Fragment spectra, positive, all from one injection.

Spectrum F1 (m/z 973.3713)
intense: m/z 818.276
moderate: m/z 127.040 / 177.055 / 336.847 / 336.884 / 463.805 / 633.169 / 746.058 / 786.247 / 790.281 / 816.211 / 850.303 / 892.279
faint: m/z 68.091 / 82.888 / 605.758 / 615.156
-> No annotation. Eluted at 339 s.

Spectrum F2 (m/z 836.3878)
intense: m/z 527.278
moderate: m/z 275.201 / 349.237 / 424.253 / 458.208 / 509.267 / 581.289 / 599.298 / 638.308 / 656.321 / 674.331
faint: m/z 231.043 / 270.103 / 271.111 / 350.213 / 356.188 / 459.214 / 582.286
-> No confident match or formula. Eluted at 323 s.

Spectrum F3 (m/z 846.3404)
intense: m/z 127.039 / 145.049 [C6H9O4+] / 187.060 [C8H11O5+] / 271.081 [C12H15O7+] / 289.092 [C12H17O8+] / 415.123 [C18H23O11+]
moderate: m/z 85.029 [C4H5O2+] / 91.055 [C7H7+] / 97.029 [C5H5O2+] / 103.039 [C4H7O3+] / 109.029 [C6H5O2+] / 163.060 [C6H11O5+] / 205.070 [C8H13O6+] / 253.070 [C12H13O6+] / 379.101 [C18H19O9+] / 397.113 [C18H21O10+] / 433.134 [C18H25O12+] / 451.145 [C18H27O13+]
-> Likely formula C38H52O20 ([M+NH4]+, ion C38H56NO20+). Eluted at 297 s.

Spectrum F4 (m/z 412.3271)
intense: m/z 59.050 [C3H7O+] / 117.091 [C6H13O2+] / 175.133 [C9H19O3+]
moderate: m/z 57.034 [C3H5O+] / 233.175 / 367.268 [C18H39O7+ (C2H7N lost)]
faint: m/z 117.837
-> Likely formula C20H42O7 ([M+NH4]+, ion C20H46NO7+). Likely class: Organooxygen compounds. Eluted at 343 s.
Structure candidates for C20H42O7 [M+NH4]+, most likely first: CCOC(C)COC(C)COC(C)COC(C)COC(C)COC(C)CO, p=0.24; CCOCC(C)OCC(C)OCC(C)OCC(C)OCC(C)OCC(C)O, p=0.20; not listed, p=0.56

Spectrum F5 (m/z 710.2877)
intense: m/z 109.028 [C6H5O2+] / 127.039 / 145.049 [C6H9O4+] / 187.060 [C8H11O5+] / 271.082 [C12H15O7+]
moderate: m/z 85.029 [C4H5O2+] / 97.029 [C5H5O2+] / 99.045 [C5H7O2+] / 103.039 [C4H7O3+] / 163.060 [C6H11O5+] / 205.070 [C8H13O6+] / 207.066 [C11H11O4+] / 253.071 [C12H13O6+] / 289.092 [C12H17O8+] / 307.102 [C12H19O9+] / 397.114 [C18H21O10+] / 415.124 [C18H23O11+] / 433.135 [C18H25O12+]
-> Likely formula C30H44O18 ([M+NH4]+, ion C30H48NO18+). Eluted at 279 s.

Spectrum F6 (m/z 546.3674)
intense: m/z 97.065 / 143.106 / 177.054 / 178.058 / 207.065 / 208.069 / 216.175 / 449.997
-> Unassigned. Eluted at 327 s.

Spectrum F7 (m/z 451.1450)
intense: m/z 85.029 [C4H5O2+] / 127.039 / 145.049 [C6H9O4+]
moderate: m/z 69.034 [C4H5O+] / 81.034 [C5H5O+] / 97.029 [C5H5O2+] / 99.044 [C5H7O2+] / 103.039 [C4H7O3+] / 109.029 [C6H5O2+] / 187.060 [C8H11O5+] / 229.070 [C10H13O6+] / 271.081 [C12H15O7+]
faint: m/z 163.060 / 169.050 / 205.071 / 253.071 [C12H13O6+] / 415.124 / 433.131
-> Composition C18H27O13+; not identified further. Eluted at 293 s.

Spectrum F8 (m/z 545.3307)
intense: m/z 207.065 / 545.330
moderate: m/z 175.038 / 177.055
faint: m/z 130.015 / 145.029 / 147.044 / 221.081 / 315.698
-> Not annotated. Eluted at 309 s.

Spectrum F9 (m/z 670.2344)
intense: m/z 177.055 [C10H9O3+] / 207.065 [C11H11O4+]
moderate: m/z 195.065 [C10H11O4+] / 321.096 [C16H17O7+] / 339.108 [C16H19O8+] / 351.107 [C17H19O8+] / 369.118 [C17H21O9+]
faint: m/z 69.034 / 73.029 / 85.029 / 127.039 / 145.029 / 145.050 / 175.039 [C10H7O3+] / 225.075 / 261.075 / 270.813
-> Likely formula C30H36O16 ([M+NH4]+, ion C30H40NO16+). Eluted at 315 s.

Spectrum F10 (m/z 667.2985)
intense: m/z 337.118 [C19H17N2O4+] / 338.126 [C16H20NO7+] / 452.218 [C25H30N3O5+] / 478.197 [C26H28N3O6+] / 510.223 [C27H32N3O7+] / 635.269 [C33H39N4O9+ (CH4O lost)]
moderate: m/z 166.086 [C9H12NO2+] / 287.139 [C16H19N2O3+] / 297.124 [C17H17N2O3+] / 311.138 [C18H19N2O3+] / 313.118 [C17H17N2O4+] / 339.135 [C19H19N2O4+] / 369.144 [C20H21N2O5+] / 476.182 [C26H26N3O6+] / 494.193 [C26H28N3O7+] / 496.208 [C26H30N3O7+] / 599.250 [C33H35N4O7+ (CH8O3 lost)] / 617.257
-> Likely formula C34H42N4O10 ([M+H]+, ion C34H43N4O10+). Likely class: Tetrapyrroles and derivatives. Eluted at 276 s.
Structure candidates for C34H42N4O10 [M+H]+, most likely first: COC(=O)C1C(=O)c2c([nH]c(CC3NC(=O)C(C)=C3CCO)c2C)C1c1[nH]c(CC2NC(=O)C(C(O)CO)=C2C)c(C)c1CCC(=O)O (in silico), p=0.16; not listed, p=0.84

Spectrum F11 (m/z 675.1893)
intense: m/z 207.065 [C11H11O4+] / 523.142 [C22H28NaO13+]
moderate: m/z 127.039 / 675.191 [C30H36NaO16+ (precursor)]
faint: m/z 73.029 / 164.071 / 165.090 / 177.054 / 215.051 / 225.076 / 299.074 [C11H16NaO8+] / 336.780 / 336.817 / 369.118
-> Likely formula C30H36O16 ([M+Na]+, ion C30H36NaO16+). Eluted at 314 s.

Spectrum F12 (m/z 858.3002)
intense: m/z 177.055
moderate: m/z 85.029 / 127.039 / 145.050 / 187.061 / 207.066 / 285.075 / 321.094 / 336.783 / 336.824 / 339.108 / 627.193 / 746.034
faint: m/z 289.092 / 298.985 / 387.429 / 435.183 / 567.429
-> No annotation. Eluted at 327 s.

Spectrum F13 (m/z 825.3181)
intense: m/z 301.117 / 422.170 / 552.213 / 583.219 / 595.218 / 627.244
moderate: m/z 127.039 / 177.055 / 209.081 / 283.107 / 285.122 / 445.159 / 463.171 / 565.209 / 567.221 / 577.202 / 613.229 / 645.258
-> No confident match or formula. Eluted at 289 s.

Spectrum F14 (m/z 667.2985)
intense: m/z 337.118 [C19H17N2O4+] / 338.125 [C16H20NO7+] / 452.218 [C25H30N3O5+] / 478.197 [C26H28N3O6+] / 510.223 [C27H32N3O7+] / 635.270 [C33H39N4O9+ (CH4O lost)]
moderate: m/z 166.087 [C9H12NO2+] / 287.139 [C16H19N2O3+] / 311.138 [C15H21NO6+•] / 313.119 [C17H17N2O4+] / 339.134 [C19H19N2O4+] / 369.143 / 370.154 / 371.162 [C20H23N2O5+] / 476.181 [C26H26N3O6+] / 494.194 [C26H28N3O7+] / 496.206 / 617.260 [C33H37N4O8+ (CH6O2 lost)]
-> Likely formula C34H42N4O10 ([M+H]+, ion C34H43N4O10+). Likely class: Tetrapyrroles and derivatives. Eluted at 277 s.
Structure candidates for C34H42N4O10 [M+H]+, most likely first: COC(=O)C1C(=O)c2c([nH]c(CC3NC(=O)C(C)=C3CCO)c2C)C1c1[nH]c(CC2NC(=O)C(C(O)CO)=C2C)c(C)c1CCC(=O)O (in silico), p=0.16; not listed, p=0.84

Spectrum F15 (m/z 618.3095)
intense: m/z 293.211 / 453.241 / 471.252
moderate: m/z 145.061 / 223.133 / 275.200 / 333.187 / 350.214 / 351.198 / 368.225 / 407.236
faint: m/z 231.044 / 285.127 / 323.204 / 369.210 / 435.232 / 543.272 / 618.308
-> Unassigned. Eluted at 337 s.

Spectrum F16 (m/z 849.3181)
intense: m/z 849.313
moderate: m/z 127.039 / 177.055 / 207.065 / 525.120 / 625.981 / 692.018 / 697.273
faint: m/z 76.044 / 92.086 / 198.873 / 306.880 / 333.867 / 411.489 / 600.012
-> Not annotated. Eluted at 321 s.

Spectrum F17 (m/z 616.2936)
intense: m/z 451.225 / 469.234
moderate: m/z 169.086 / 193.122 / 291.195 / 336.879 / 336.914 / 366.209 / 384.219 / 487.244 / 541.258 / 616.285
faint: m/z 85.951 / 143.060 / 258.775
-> No confident match or formula. Eluted at 338 s.

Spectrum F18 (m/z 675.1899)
intense: m/z 523.142 [C22H28NaO13+]
moderate: m/z 127.040 / 144.066 / 177.054 [C10H9O3+] / 329.086 / 675.190 [C30H36NaO16+ (precursor)]
faint: m/z 56.908 / 109.029 [C6H5O2+] / 116.071 / 145.050 / 323.872 / 363.343 / 436.727 / 568.597 / 616.823
-> Likely formula C30H36O16 ([M+Na]+, ion C30H36NaO16+). Eluted at 305 s.

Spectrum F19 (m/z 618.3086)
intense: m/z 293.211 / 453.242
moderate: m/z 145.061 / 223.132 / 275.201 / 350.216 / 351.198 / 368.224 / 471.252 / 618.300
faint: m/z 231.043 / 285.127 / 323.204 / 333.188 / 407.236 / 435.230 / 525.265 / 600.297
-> Unassigned. Eluted at 338 s.

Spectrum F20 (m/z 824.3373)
intense: m/z 191.070 [C11H11O3+] / 209.081 [C11H13O4+]
moderate: m/z 149.060 [C9H9O2+] / 153.091 [C9H13O2+] / 167.070 [C9H11O3+] / 177.055 [C10H9O3+] / 181.050 [C9H9O4+] / 181.086 [C10H13O3+] / 219.102 [C13H15O3+] / 263.091 [C14H15O5+] / 385.127 [C21H21O7+] / 417.154 [C22H25O8+]
faint: m/z 93.034 / 193.086 / 233.081 / 235.097 / 357.133 [C20H21O6+] / 399.144
-> Likely formula C39H50O18 ([M+NH4]+, ion C39H54NO18+). Likely class: Lignan glycosides. Eluted at 299 s.
Structure candidates for C39H50O18 [M+NH4]+, most likely first: COc1cc(C2OCC3C(c4cc(OC)c(OC(CO)C(O)c5cc(OC)c(OC6OC(CO)C(O)C(O)C6O)c(OC)c5)c(OC)c4)OCC23)cc(OC)c1O, p=0.09; COc1cc(C(O)C(CO)Oc2c(OC)cc(C3OCC4C(c5cc(OC)c(OC6OC(CO)C(O)C(O)C6O)c(OC)c5)OCC34)cc2OC)cc(OC)c1O, p=0.07; not listed, p=0.84

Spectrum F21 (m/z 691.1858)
intense: m/z 523.141 [C22H28NaO13+] / 691.182 [C30H36NaO17+ (precursor)]
moderate: m/z 109.029 [C6H5O2+] / 127.039 / 165.091 [C10H13O2+] / 177.055 [C10H9O3+] / 245.064 [C8H14NaO7+] / 329.085 [C12H18NaO9+] / 433.162 [C24H26NaO6+] / 451.170 / 467.164 / 659.260
faint: m/z 367.138 / 435.141 [C23H24NaO7+] / 449.152 [C15H29O15+] / 464.788 / 485.177 [C24H30NaO9+] / 576.628
-> Likely formula C30H36O17 ([M+Na]+, ion C30H36NaO17+). Likely class: Tannins. Eluted at 276 s.

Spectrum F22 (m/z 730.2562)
intense: m/z 109.029 [C6H5O2+] / 127.039 / 145.050 [C6H9O4+] / 187.060 [C8H11O5+] / 271.081 [C12H15O7+]
moderate: m/z 85.029 [C4H5O2+] / 91.054 [C7H7+] / 97.029 [C5H5O2+] / 103.039 [C4H7O3+] / 163.059 / 169.049 [C8H9O4+] / 205.070 [C8H13O6+] / 229.071 [C10H13O6+] / 253.070 [C12H13O6+] / 289.092 [C12H17O8+] / 397.113 [C18H21O10+] / 415.124 [C18H23O11+] / 433.133 [C18H25O12+]
-> Likely formula C32H40O18 ([M+NH4]+, ion C32H44NO18+). Eluted at 293 s.

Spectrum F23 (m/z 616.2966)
intense: m/z 93.070 [C7H9+] / 121.101 [C9H13+] / 149.096 [C10H13O+] / 167.107 [C10H15O2+] / 311.149 [C16H23O6+]
moderate: m/z 75.045 [C3H7O2+] / 85.029 [C4H5O2+] / 107.086 [C8H11+] / 109.029 [C6H5O2+] / 119.086 [C9H11+] / 127.039 / 139.112 [C9H15O+] / 145.050 [C6H9O4+] / 293.138 [C16H21O5+]
faint: m/z 69.034 [C4H5O+] / 79.055 [C6H7+] / 97.029 [C5H5O2+] / 211.205 [C14H27O+]
-> Likely formula C29H42O13 ([M+NH4]+, ion C29H46NO13+). Eluted at 319 s.

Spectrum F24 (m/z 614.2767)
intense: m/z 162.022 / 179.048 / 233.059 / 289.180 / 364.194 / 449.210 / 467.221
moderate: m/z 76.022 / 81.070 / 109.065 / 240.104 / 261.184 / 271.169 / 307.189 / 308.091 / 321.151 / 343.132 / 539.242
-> No confident match or formula. Eluted at 340 s.

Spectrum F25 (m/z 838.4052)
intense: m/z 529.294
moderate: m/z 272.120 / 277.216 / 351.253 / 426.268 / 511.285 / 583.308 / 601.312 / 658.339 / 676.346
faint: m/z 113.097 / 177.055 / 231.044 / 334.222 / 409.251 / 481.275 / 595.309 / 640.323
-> No confident match or formula. Eluted at 332 s.

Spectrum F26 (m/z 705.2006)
intense: m/z 553.153 [C23H30NaO14+] / 705.201 [C31H38NaO17+ (precursor)]
moderate: m/z 207.065 [C11H11O4+] / 329.085 [C12H18NaO9+]
faint: m/z 127.039 / 177.055 / 245.063 / 313.121 / 319.129 / 347.095 / 351.107 / 409.111 / 465.138 / 532.175 / 596.891
-> Likely formula C31H38O17 ([M+Na]+, ion C31H38NaO17+). Likely class: Tannins. Eluted at 299 s.

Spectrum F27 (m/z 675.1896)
intense: m/z 523.142 [C22H28NaO13+]
moderate: m/z 177.055 [C10H9O3+] / 329.084 [C12H18NaO9+] / 675.189 [C30H36NaO16+ (precursor)]
faint: m/z 127.039 / 195.065 / 245.063 / 321.096 / 339.108 / 347.095 / 505.132
-> Likely formula C30H36O16 ([M+Na]+, ion C30H36NaO16+). Eluted at 304 s.

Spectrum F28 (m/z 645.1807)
intense: m/z 177.055 [C10H9O3+] / 493.132 [C21H26NaO12+]
moderate: m/z 645.178 [C29H34NaO15+ (precursor)]
faint: m/z 73.029 / 127.039 / 195.066 [C10H11O4+] / 199.037 / 213.112 / 215.053 / 299.073 [C11H16NaO8+] / 317.084 / 321.097 / 339.108 / 348.662 / 361.089
-> Likely formula C29H34O15 ([M+Na]+, ion C29H34NaO15+). Eluted at 318 s.

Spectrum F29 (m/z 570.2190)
intense: m/z 121.029 [C7H5O2+] / 139.039 [C7H7O3+] / 265.070 [C13H13O6+] / 283.081 [C13H15O7+]
moderate: m/z 97.029 [C5H5O2+] / 127.039 / 182.081 [C9H12NO3+] / 326.125 [C15H20NO7+]
faint: m/z 85.029 / 103.120 / 109.029 [C6H5O2+] / 131.007 / 145.050 / 207.065 / 283.111 / 300.053 / 500.057
-> Likely formula C26H32O13 ([M+NH4]+, ion C26H36NO13+). Eluted at 287 s.
Structure candidates for C26H32O13 [M+NH4]+, most likely first: O=C(OCC1OC(OC2C(O)C(CO)OC(OCc3ccccc3)C2O)C(O)C(O)C1O)c1ccc(O)cc1, p=0.06; O=C(OCC1OC(OC2C(CO)OC(OCc3ccccc3)C(O)C2O)C(O)C(O)C1O)c1ccc(O)cc1, p=0.04; not listed, p=0.90

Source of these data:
Organism: Chamaedorea metallica
MS platform: Orbitrap Fusion
Run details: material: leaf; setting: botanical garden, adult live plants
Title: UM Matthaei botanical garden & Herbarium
Tags: Plant peptides
Accession: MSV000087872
